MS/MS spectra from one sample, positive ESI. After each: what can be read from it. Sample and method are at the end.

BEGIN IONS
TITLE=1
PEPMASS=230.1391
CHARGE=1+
55.9351 4
60.0451 5 C2H6NO+
60.0814 8 C3H10N+
69.0340 7 C4H5O+
70.0657 23 C4H8N+
72.0813 8 C4H10N+
72.9377 3
84.0448 3
84.0812 17 C5H10N+
85.0288 100 C4H5O2+
86.0322 4
86.0968 11 C5H12N+
110.0713 3
113.9638 4
114.0663 34
116.0707 10
126.0914 5 C7H12NO+
127.0324 5
128.9508 5
129.1021 6
142.0861 3
159.0915 5
171.0650 13 C8H11O4+
187.9165 5
212.1270 3
230.1381 26 precursor
END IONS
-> acylcarnitine; CAR 4:1; C11H19NO4; [M+H]+. Retention time: 40 s.

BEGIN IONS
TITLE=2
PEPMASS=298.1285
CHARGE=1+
55.0549 11 C4H7+
56.0502 11 C3H6N+
60.0451 9 C2H6NO+
69.0704 12 C5H9+
70.0657 74 C4H8N+
72.0813 17 C4H10N+
84.0449 22 C4H6NO+
84.0812 64 C5H10N+
85.0288 12 C4H5O2+
86.0969 17 C5H12N+
87.0319 18
91.0546 33 C7H7+
103.0545 17 C8H7+
105.0701 11 C8H9+
110.0715 19
120.0809 64 C8H10N+
121.0843 11
126.0551 12 C6H8NO2+
129.1020 15
130.0650 19 C9H8N+
131.0578 15
132.0807 37 C9H10N+
136.0618 36 C4H10NO4+
136.0759 15 C8H10NO+
144.0807 15 C10H10N+
156.0804 16 C11H10N+
166.0722 21 C5H12NO5+
198.0917 13 C13H12NO+
216.1016 16 C13H14NO2+
234.1120 63 C13H16NO3+
235.1154 11
252.1228 10 C13H18NO4+
262.1070 63 C14H16NO4+
263.1103 11
280.1173 100 C14H18NO5+
281.1202 20
END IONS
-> The ion is C14H20NO6+. This ion alone may not settle the call. Confidence 0.92. Retention time: 40 s.

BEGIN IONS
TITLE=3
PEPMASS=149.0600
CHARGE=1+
56.0502 18
61.0113 10
79.0547 39 C6H7+
84.0448 72
84.0812 9
85.0480 4
91.0546 8 C7H7+
93.0702 24 C7H9+
95.0493 4
102.0553 21
103.0545 100 C8H7+
104.0522 10
104.0580 7
105.0336 7 C7H5O+
105.0700 3
105.9632 6
107.0493 29 C7H7O+
108.0527 3
121.0648 13 C8H9O+
130.0499 12
131.0486 8 C9H7O+
133.0316 8
149.0596 15 precursor
END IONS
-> Ion C9H9O2+, likely [M+H]+ of C9H8O2; structure open. Confidence 0.98. Retention time: 37 s.

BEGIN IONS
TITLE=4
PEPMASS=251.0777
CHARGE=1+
56.9655 9
70.0657 9 C4H8N+
72.0813 7
84.0448 8 C4H6NO+
84.0812 9
86.0968 6
126.0551 6 C6H8NO2+
136.0618 36
137.0457 100 C5H5N4O+
138.0492 4
222.0433 11
END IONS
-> The ion is C10H11N4O4+. This ion alone may not settle the call. Confidence 0.94. Retention time: 39 s.

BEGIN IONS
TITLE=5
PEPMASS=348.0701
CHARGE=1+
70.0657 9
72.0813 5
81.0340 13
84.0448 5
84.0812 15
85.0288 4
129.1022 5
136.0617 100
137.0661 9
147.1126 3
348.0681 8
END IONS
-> Tentative: adenosine 5'-monophosphate (C10H14N5O7P, [M+H]+), Nc1ncnc2c1ncn2C1OC(COP(=O)(O)O)C(O)C1O, or a close isomer. The isomer 3'-AMP (Nc1ncnc2c1ncn2C1OC(CO)C(OP(=O)(O)O)C1O) fits about as well. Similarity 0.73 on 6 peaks. Retention time: 22 s.

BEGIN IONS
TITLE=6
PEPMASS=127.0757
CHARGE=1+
52.9609 3
53.0392 14 C4H5+
55.0185 6 C3H3O+
55.0549 58 C4H7+
56.0501 3
57.0342 38 C3H5O+
57.0705 19 C4H9+
59.0497 7 C3H7O+
67.0548 100 C5H7+
69.0341 12 C4H5O+
69.0705 51 C5H9+
70.0654 6
71.0133 6 C3H3O2+
71.0496 29 C4H7O+
79.0546 28 C6H7+
81.0340 6 C5H5O+
81.0703 67 C6H9+
82.0655 21
82.0732 4
83.0496 30 C5H7O+
83.0859 26 C6H11+
84.0448 14
84.0814 3
85.0651 20 C5H9O+
86.0602 5
96.1286 4
99.0443 4 C5H7O2+
100.0759 5
107.0854 8
109.0283 7
109.0650 16 C7H9O+
109.1012 32
110.0237 5
125.0593 4
125.0959 14
127.0752 15 precursor
END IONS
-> Ion C7H11O2+, likely [M+H]+ of C7H10O2; structure open. Confidence 0.95. Retention time: 12 s.

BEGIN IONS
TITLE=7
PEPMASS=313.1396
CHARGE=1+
56.0502 8 C3H6N+
60.0451 9 C2H6NO+
70.0657 100 C4H8N+
71.0690 5
72.0813 13 C4H10N+
74.0605 5 C3H8NO+
82.0656 7 C5H8N+
84.0449 30 C4H6NO+
84.0813 83 C5H10N+
85.0846 5
86.0969 16 C5H12N+
87.0557 6 C3H7N2O+
88.0398 5 C3H6NO2+
91.0546 9 C7H7+
97.0287 5 C5H5O2+
98.0604 5 C5H8NO+
102.0553 5 C4H8NO2+
110.0715 24
116.0708 10 C5H10NO2+
126.0550 22 C6H8NO2+
126.0914 26 C7H12NO+
128.0707 8 C6H10NO2+
129.1023 16 C6H13N2O+
130.0500 11 C5H8NO3+
130.0867 8 C6H12NO2+
136.0757 7 C8H10NO+
136.9308 6
152.0565 6 C4H10NO5+
154.9417 11
172.9525 5
175.1186 13
184.0742 5
272.1717 6
295.1284 49 C14H19N2O5+
296.1309 5
313.1401 12 precursor
END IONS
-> Formula C14H20N2O6 ([M+H]+), rings plus double bonds: 6. No structure assigned. Retention time: 29 s.

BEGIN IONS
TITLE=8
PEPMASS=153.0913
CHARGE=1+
53.0393 4
55.0186 6 C3H3O+
55.0549 24 C4H7+
57.0341 10 C3H5O+
57.0705 9 C4H9+
65.0392 7 C5H5+
67.0548 34 C5H7+
69.0339 4
69.0704 20 C5H9+
71.0496 6 C4H7O+
79.0547 36 C6H7+
81.0338 6 C5H5O+
81.0703 31 C6H9+
83.0496 100 C5H7O+
83.0859 5 C6H11+
84.0530 6
85.0650 5 C5H9O+
91.0546 10 C7H7+
93.0339 5 C6H5O+
93.0702 34 C7H9+
95.0495 9 C6H7O+
95.0858 23 C7H11+
97.0287 4
97.0651 26 C6H9O+
105.0700 4
107.0857 16 C8H11+
109.0649 12 C7H9O+
109.1013 15 C8H13+
111.0443 8 C6H7O2+
111.0809 6 C7H11O+
125.0598 6 C7H9O2+
125.0961 3
135.0805 4 C9H11O+
135.1167 6
151.1113 4
153.0911 6 precursor
END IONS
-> The ion is C9H13O2+. Confidence 1.00. Retention time: 11 s.

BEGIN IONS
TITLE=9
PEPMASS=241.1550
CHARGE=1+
55.0549 4 C4H7+
55.9350 3
56.0501 3 C3H6N+
57.0705 2 C4H9+
58.0658 14 C3H8N+
67.0548 3 C5H7+
70.0657 26 C4H8N+
72.0813 23 C4H10N+
72.9376 3
82.0655 6 C5H8N+
84.0449 7 C4H6NO+
84.0812 31 C5H10N+
86.0968 8 C5H12N+
98.9844 4
110.0715 6
116.0706 3 C5H10NO2+
120.0809 7 C8H10N+
127.0501 10 C5H7N2O2+
128.1067 3 C7H14NO+
129.1022 8 C6H13N2O+
130.0861 3 C6H12NO2+
136.0759 3 C8H10NO+
147.1126 2 C6H15N2O2+
170.9137 9
177.9088 3
188.9244 6
193.9298 9
195.9192 3
196.0966 5 C10H14NO3+
196.1121 3
200.9247 5
211.9398 3
216.9776 12
218.9351 3
218.9760 5
241.1541 100 precursor
END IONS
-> The ion is C12H21N2O3+. Confidence 0.96. Retention time: 35 s.

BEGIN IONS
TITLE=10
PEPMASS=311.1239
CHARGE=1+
69.0340 8 C4H5O+
70.0657 96 C4H8N+
72.0813 23 C4H10N+
84.0449 73 C4H6NO+
84.0812 24 C5H10N+
85.0288 8 C4H5O2+
86.0968 13 C5H12N+
87.0319 8
91.0546 29 C7H7+ benzyl/tropylium
95.0496 7 C6H7O+
97.0287 12 C5H5O2+
98.0603 12 C5H8NO+
103.0544 10 C8H7+
105.0704 7 C8H9+
112.0396 10 C5H6NO2+
116.0707 16 C5H10NO2+
119.0492 28 C8H7O+
120.0809 47 C8H10N+ phenylalanine immonium
123.0441 39 C7H7O2+
126.0549 8 C6H8NO2+
130.0498 13 C5H8NO3+
132.0808 33 C9H10N+
136.0757 100 C8H10NO+ tyrosine immonium
137.0795 8
147.0439 21 C9H7O2+
165.0545 67 C9H9O3+
166.0579 8
166.0860 18 C9H12NO2+
178.0857 8 C10H12NO2+
182.0811 80 C9H12NO3+
183.0850 8
202.0859 15 C12H12NO2+
213.1231 33 C10H17N2O3+
264.1227 26
292.1176 34
311.1255 24 precursor
END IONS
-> C14H18N2O6, seen as [M+H]+; assigned to Glutamyltyrosine, NC(CCC(=O)NC(Cc1ccc(O)cc1)C(=O)O)C(=O)O. Confidence 0.91. Retention time: 39 s.
Structure candidates for C14H18N2O6 [M+H]+, most likely first: Glutamyltyrosine, NC(CCC(=O)NC(Cc1ccc(O)cc1)C(=O)O)C(=O)O, p=0.91; not listed, p=0.09

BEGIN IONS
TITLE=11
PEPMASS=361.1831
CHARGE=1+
60.0451 21 C2H6NO+
60.0563 7
70.0657 49 C4H8N+
71.0688 2
72.0814 5 C4H10N+
84.0450 3 C4H6NO+
84.0812 9 C5H10N+
100.0508 14 C3H6N3O+
102.0552 7 C4H8NO2+
104.1073 3 C5H14NO+
112.0395 13 C5H6NO2+
112.0870 13 C5H10N3+
113.0711 3 C5H9N2O+
115.0867 11 C5H11N2O+
116.0707 20 C5H10NO2+
123.0553 2
127.0864 2 C6H11N2O+
129.1024 5 C6H13N2O+
130.0500 4 C5H8NO3+
130.0861 3 C6H12NO2+
130.0972 2 C5H12N3O+
136.0616 11
139.0502 2
141.0652 3
147.1126 2 C6H15N2O2+
158.0922 24 C6H12N3O2+
169.0602 4
172.1078 3 C7H14N3O2+
173.0920 5 C7H13N2O3+
175.1187 12 C6H15N4O2+
185.9595 2
198.0872 4 C8H12N3O3+
215.1136 11 C8H15N4O3+
308.1339 2
343.1709 3
361.1819 100 precursor
END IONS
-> Ion C13H25N6O6+, likely [M+H]+ of C13H24N6O6; structure open. Confidence 0.99. Retention time: 18 s.

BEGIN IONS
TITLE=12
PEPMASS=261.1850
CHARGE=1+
57.0706 37 C4H9+
58.0737 2
79.0547 1
81.0703 1
91.0543 1
95.0857 3 C7H11+
105.0701 3 C8H9+
107.0859 1
109.1014 2 C8H13+
117.0697 2 C9H9+
131.0852 1
135.1168 1
145.1008 2 C11H13+
159.1162 3 C12H15+
163.1112 3 C11H15O+
177.1273 1
205.1222 9 C13H17O2+
219.1734 1
245.1527 1
259.1689 2
261.1843 100 precursor
END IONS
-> Ion C17H25O2+, likely [M+H]+ of C17H24O2; structure open. Confidence 0.92. Retention time: 13 s.

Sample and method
MS platform: Q Exactive Plus
Run type: pooled QC
Method: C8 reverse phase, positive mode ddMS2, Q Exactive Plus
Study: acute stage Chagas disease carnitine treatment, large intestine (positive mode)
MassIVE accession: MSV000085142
